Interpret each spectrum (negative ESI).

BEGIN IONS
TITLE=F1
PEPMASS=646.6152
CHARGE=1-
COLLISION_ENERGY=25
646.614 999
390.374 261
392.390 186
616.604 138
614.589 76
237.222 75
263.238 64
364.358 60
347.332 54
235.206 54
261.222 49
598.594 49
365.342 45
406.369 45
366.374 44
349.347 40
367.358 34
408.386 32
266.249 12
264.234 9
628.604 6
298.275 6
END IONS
Composition C42H80NO3-; not identified further. Likely class: Sphingolipids. Observed at 13.4 min.
Assigned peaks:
235.206 C16H27O-
237.222 C16H29O-
261.222 C18H29O-
263.238 C18H31O-
266.249 C17H32NO-
347.332 C24H43O-
349.347 C24H45O-
364.358 C24H46NO-
365.342 C24H45O2-
366.374 C24H48NO-
367.358 C24H47O2-
390.374 C26H48NO-
392.390 C26H50NO-
406.369 C26H48NO2-
598.594 C41H76NO-
614.589 C41H76NO2-
616.604 C41H78NO2-
646.614 C42H80NO3- precursor

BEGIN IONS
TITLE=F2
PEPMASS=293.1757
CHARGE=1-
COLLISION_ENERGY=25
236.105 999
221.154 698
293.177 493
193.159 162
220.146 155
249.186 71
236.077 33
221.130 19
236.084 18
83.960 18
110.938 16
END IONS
Composition C17H25O4-; not identified further. Observed at 13.5 min.
Assigned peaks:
193.159 C13H21O-
220.146 C14H20O2-•
221.154 C14H21O2-
236.105 C13H16O4-•
249.186 C16H25O2-
293.177 C17H25O4- precursor

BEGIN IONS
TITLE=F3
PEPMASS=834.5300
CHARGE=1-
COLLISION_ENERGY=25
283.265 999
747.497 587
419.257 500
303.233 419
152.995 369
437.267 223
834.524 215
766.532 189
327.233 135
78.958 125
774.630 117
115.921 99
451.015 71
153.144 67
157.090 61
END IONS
Head-group and chain ions give phosphatidylserine: PS 18:0_22:6, C46H78NO10P, [M-H]-. Double-bond positions are not determined. Observed at 13.5 min.
Assigned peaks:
152.995 C3H6O5P-
283.265 C18H35O2-
303.233 C20H31O2-
327.233 C22H31O2-
419.257 C21H40O6P-
437.267 C21H42O7P-
747.497 C43H72O8P-
834.524 C46H77NO10P- precursor

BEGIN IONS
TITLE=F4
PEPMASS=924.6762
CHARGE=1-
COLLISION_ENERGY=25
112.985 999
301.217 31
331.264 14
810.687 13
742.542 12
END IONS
Composition C50H95NNaO12-; not identified further. This ion alone may not settle the call. Observed at 13.5 min.
Assigned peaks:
112.985 C2H2NaO4-

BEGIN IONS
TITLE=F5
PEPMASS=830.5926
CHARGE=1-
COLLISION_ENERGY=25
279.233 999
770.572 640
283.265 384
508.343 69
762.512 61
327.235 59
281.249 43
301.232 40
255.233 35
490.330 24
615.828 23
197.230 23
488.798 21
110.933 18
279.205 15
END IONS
Level 3: PC 18:0_18:2 | C44H84NO8P | [M+HCOO]-. Observed at 13.6 min.
Assigned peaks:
279.233 C18H31O2-
281.249 C18H33O2-
283.265 C18H35O2-
770.572 C43H81NO8P-

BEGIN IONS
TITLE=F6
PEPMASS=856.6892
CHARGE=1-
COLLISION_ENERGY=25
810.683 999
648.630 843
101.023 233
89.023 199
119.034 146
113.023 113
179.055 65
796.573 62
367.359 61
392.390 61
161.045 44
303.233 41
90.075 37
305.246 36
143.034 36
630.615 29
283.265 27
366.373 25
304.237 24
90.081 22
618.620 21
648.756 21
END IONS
Composition C49H94NO10-; not identified further. Observed at 13.6 min.
Assigned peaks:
101.023 C4H5O3-
113.023 C5H5O3-
119.034 C4H7O4-
161.045 C6H9O5-
303.233 C20H31O2-
392.390 C26H50NO-
648.630 C42H82NO3-
810.683 C48H92NO8-

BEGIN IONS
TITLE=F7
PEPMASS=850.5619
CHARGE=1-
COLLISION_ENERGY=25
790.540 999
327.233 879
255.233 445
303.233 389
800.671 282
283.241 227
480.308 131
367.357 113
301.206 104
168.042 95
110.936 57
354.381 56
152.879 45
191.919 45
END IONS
Lipid: PC 16:0_22:6 (C46H80NO8P, [M+HCOO]-). Observed at 13.5 min.
Assigned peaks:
255.233 C16H31O2-
303.233 C20H31O2-
327.233 C22H31O2-
367.357 C24H47O2-
480.308 C23H47NO7P-
790.540 C45H77NO8P-

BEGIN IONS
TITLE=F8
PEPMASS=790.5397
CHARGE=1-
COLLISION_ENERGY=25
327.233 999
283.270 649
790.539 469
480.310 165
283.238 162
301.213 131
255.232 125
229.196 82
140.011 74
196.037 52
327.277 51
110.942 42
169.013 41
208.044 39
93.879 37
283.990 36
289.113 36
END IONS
C45H77NO8P-; most likely C45H78NO8P as [M-H]-. No structure assigned. Likely class: Glycerophospholipids. Observed at 13.6 min.
Assigned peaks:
140.011 C2H7NO4P-
196.037 C5H11NO5P-
229.196 C17H25-
255.232 C16H31O2-
327.233 C22H31O2-
480.310 C23H47NO7P-
790.539 C45H77NO8P- precursor

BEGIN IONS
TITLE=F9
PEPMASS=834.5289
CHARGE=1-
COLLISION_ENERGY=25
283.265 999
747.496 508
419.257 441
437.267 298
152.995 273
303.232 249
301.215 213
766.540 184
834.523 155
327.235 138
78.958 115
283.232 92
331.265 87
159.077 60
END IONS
Composition C46H77NO10P-; not identified further. Likely class: Glycerophospholipids. Observed at 13.6 min.
Assigned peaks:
283.265 C18H35O2-
303.232 C20H31O2-
419.257 C21H40O6P-
437.267 C21H42O7P-
747.496 C43H72O8P-
834.523 C46H77NO10P- precursor

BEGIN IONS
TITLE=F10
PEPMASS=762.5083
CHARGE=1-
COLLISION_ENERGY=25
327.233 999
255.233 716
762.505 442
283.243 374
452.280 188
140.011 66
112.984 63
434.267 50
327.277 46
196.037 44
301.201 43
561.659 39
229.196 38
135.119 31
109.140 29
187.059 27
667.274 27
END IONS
[M-H]- of PE 16:0_22:6, C43H74NO8P (rule-based lipid annotation). Observed at 13.5 min.
Assigned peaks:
140.011 C2H7NO4P-
196.037 C5H11NO5P-
255.233 C16H31O2-
283.243 C21H31-
327.233 C22H31O2-
434.267 C21H41NO6P-
452.280 C28H38NO4-
762.505 C43H73NO8P- precursor

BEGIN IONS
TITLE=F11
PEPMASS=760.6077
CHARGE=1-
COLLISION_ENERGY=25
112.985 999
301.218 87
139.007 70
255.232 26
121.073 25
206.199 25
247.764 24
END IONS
Composition C44H81F3NO5-; not identified further. This ion alone may not settle the call. Observed at 13.5 min.
Assigned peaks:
112.985 C2F3O2-
301.218 C17H30FO3-

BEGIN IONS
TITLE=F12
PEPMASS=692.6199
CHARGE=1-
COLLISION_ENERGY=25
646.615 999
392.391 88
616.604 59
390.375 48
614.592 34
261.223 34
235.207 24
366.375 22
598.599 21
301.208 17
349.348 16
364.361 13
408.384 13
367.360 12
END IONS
Composition C43H82NO5-; not identified further. Observed at 13.5 min.
Assigned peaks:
390.375 C26H48NO-
616.604 C41H78NO2-
646.615 C42H80NO3-

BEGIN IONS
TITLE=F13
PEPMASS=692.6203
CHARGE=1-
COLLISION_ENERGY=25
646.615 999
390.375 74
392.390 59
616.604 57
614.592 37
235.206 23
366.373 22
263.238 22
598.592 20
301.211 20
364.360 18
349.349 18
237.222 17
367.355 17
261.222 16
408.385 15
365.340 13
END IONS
Composition C43H82NO5-; not identified further. Observed at 13.6 min.
Assigned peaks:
390.375 C26H48NO-
392.390 C26H50NO-
616.604 C41H78NO2-
646.615 C42H80NO3-

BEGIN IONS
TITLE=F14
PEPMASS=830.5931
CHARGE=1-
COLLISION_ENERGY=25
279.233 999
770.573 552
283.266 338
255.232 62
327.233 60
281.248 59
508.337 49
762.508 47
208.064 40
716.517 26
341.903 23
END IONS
C45H85NO10P-; most likely C44H84NO8P as [M+HCOO]-. No structure assigned. Likely class: Glycerophospholipids. Observed at 13.4 min.
Assigned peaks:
255.232 C16H31O2-
279.233 C18H31O2-
281.248 C18H33O2-
327.233 C22H31O2-

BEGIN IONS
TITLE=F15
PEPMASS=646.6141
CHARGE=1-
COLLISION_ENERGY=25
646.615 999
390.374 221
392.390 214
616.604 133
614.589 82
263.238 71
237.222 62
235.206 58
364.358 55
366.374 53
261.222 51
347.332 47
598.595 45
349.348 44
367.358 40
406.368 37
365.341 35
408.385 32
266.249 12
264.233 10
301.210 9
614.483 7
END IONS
Composition C42H80NO3-; not identified further. Observed at 13.6 min.
Assigned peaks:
235.206 C16H27O-
237.222 C16H29O-
261.222 C18H29O-
263.238 C18H31O-
264.233 C17H30NO-
266.249 C17H32NO-
347.332 C24H43O-
349.348 C24H45O-
364.358 C24H46NO-
366.374 C24H48NO-
367.358 C24H47O2-
390.374 C26H48NO-
392.390 C26H50NO-
406.368 C26H48NO2-
408.385 C26H50NO2-
614.589 C41H76NO2-
616.604 C41H78NO2-
646.615 C42H80NO3- precursor

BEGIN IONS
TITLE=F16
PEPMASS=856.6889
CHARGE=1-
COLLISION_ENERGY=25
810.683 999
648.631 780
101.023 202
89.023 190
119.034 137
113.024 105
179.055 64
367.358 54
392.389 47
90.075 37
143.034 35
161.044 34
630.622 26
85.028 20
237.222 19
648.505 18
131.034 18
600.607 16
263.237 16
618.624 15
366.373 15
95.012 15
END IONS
Composition C49H94NO10-; not identified further. Observed at 13.5 min.
Assigned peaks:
101.023 C4H5O3-
113.024 C5H5O3-
119.034 C4H7O4-
367.358 C24H47O2-
392.389 C26H50NO-
648.631 C42H82NO3-
810.683 C48H92NO8-

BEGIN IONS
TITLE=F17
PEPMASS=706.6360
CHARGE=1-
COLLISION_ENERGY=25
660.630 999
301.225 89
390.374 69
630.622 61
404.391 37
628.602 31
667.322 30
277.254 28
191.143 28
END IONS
Composition C44H84NO5-; not identified further. Likely class: Sphingolipids. Observed at 13.6 min.
Assigned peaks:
390.374 C26H48NO-
660.630 C43H82NO3-

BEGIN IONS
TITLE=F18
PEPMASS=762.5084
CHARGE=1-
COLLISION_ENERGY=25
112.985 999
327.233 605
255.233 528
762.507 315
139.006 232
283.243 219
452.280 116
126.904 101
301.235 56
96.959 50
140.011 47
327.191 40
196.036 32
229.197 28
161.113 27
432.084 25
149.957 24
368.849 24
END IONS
Level 3: PE 16:0_22:6 | C43H74NO8P | [M-H]-. Observed at 13.7 min.
Assigned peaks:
255.233 C16H31O2-
283.243 C21H31-
327.233 C22H31O2-
452.280 C28H38NO4-
762.507 C43H73NO8P- precursor

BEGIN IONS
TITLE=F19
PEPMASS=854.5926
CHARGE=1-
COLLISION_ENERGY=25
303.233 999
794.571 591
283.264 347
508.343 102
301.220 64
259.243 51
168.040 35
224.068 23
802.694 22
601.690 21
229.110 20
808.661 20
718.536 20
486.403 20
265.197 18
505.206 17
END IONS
phosphatidylcholine; PC 18:0_20:4; C46H84NO8P; [M+HCOO]-. Observed at 13.7 min.
Assigned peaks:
259.243 C19H31-
283.264 C18H35O2-
303.233 C20H31O2-
794.571 C45H81NO8P-

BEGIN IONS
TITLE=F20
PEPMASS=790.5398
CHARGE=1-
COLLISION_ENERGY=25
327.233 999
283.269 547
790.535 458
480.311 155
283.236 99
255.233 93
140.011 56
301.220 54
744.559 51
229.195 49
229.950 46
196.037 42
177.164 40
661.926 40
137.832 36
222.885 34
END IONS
C45H77NO8P-; most likely C45H78NO8P as [M-H]-. No structure assigned. Likely class: Glycerophospholipids. Observed at 13.7 min.
Assigned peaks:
140.011 C2H7NO4P-
177.164 C13H21-
196.037 C5H11NO5P-
255.233 C16H31O2-
327.233 C22H31O2-
480.311 C30H42NO4-
790.535 C45H77NO8P- precursor

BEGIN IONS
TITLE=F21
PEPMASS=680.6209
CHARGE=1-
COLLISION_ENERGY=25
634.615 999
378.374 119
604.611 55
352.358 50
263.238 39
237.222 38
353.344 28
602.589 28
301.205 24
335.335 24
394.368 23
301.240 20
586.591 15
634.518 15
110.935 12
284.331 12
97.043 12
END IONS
Composition C42H82NO5-; not identified further. Likely class: Sphingolipids. Observed at 13.6 min.
Assigned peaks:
352.358 C23H46NO-
378.374 C25H48NO-
634.615 C41H80NO3-

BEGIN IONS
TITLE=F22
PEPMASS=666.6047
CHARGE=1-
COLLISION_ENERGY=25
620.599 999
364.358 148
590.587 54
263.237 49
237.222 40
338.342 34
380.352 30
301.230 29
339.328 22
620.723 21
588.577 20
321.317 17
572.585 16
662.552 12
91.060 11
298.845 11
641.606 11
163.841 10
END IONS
Composition C41H80NO5-; not identified further. Likely class: Sphingolipids. Observed at 13.4 min.
Assigned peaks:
364.358 C24H46NO-
590.587 C39H76NO2-
620.599 C40H78NO3-

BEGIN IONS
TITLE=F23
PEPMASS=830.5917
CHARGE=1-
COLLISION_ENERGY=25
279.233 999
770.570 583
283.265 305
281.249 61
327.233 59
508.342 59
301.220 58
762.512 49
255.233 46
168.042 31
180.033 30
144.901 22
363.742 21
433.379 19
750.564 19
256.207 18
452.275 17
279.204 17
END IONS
[M+HCOO]- of PC 18:0_18:2, C44H84NO8P (rule-based lipid annotation). Observed at 13.7 min.
Assigned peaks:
255.233 C16H31O2-
279.233 C18H31O2-
281.249 C18H33O2-
283.265 C18H35O2-
327.233 C22H31O2-
508.342 C25H51NO7P-
770.570 C43H81NO8P-

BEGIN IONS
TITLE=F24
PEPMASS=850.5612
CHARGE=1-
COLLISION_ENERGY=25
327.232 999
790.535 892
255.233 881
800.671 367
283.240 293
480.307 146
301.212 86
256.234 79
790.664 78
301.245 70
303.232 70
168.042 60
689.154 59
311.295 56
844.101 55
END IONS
PC 16:0_22:6, C46H80NO8P, [M+HCOO]-; phosphatidylcholine by its class-specific fragments. Observed at 13.7 min.
Assigned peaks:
168.042 C4H11NO4P-
255.233 C16H31O2-
303.232 C20H31O2-
311.295 C20H39O2-
327.232 C22H31O2-

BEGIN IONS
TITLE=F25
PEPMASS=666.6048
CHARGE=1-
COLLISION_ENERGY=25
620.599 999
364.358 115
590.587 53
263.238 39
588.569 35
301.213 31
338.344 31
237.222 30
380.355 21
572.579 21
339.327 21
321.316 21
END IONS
Composition C41H80NO5-; not identified further. Likely class: Sphingolipids. Observed at 13.6 min.
Assigned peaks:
364.358 C24H46NO-
590.587 C39H76NO2-
620.599 C40H78NO3-

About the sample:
Source: Mus musculus
Instrument: Thermo Q Exactive Plus Orbitrap
Method: negative mode, reversed phase C18
Treatment: 24 h fasting then N-acetylcysteine
Time: 3 h NAC
Material: liver
Genotype: wild type
Sample: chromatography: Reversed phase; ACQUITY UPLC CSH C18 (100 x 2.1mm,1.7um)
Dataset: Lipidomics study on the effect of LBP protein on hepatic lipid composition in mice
